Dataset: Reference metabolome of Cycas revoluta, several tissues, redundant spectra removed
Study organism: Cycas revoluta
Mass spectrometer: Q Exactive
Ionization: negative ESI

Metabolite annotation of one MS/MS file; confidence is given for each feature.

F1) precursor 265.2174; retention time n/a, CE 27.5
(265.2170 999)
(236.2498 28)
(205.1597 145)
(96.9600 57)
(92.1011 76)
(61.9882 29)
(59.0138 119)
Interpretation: The ion is C17H29O2-. (p = 0.98).
Fragment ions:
  m/z 59.0138 C2H3O2-
  m/z 205.1597 C14H21O-
  m/z 265.2170 C17H29O2- (precursor)

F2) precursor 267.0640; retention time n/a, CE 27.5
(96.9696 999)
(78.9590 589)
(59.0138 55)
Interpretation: C9H16O7P-; most likely C9H17O7P as [M-H]-. No structure assigned. (p = 0.98).
Fragment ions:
  m/z 59.0138 C2H3O2-
  m/z 78.9590 O3P-
  m/z 96.9696 H2O4P-

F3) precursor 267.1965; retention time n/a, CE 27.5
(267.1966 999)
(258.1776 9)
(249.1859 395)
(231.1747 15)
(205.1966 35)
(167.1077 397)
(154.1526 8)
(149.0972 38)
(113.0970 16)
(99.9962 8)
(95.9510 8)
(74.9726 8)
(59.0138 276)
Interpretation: The ion is C16H27O3-. Class: Fatty Acyls. (p = 1.00).
Fragment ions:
  m/z 59.0138 C2H3O2-
  m/z 113.0970 C7H13O-
  m/z 149.0972 C10H13O-
  m/z 167.1077 C10H15O2-
  m/z 205.1966 C15H25-
  m/z 249.1859 C16H25O2-
  m/z 267.1966 C16H27O3- (precursor)

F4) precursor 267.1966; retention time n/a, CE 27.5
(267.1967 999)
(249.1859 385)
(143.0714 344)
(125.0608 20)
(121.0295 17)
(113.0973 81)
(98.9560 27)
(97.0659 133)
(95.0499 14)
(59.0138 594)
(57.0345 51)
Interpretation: The ion is C16H27O3-. Class: Fatty Acyls. (p = 1.00).
Fragment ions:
  m/z 57.0345 C3H5O-
  m/z 59.0138 C2H3O2-
  m/z 97.0659 C6H9O-
  m/z 113.0973 C7H13O-
  m/z 143.0714 C7H11O3-
  m/z 249.1859 C16H25O2-
  m/z 267.1967 C16H27O3- (precursor)

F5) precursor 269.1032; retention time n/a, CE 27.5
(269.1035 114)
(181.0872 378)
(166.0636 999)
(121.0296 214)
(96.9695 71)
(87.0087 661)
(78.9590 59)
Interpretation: The ion is C13H17O6-. (p = 1.00).
Fragment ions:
  m/z 87.0087 C3H3O3-
  m/z 121.0296 C7H5O2-
  m/z 166.0636 C9H10O3-•
  m/z 181.0872 C10H13O3-
  m/z 269.1035 C13H17O6- (precursor)
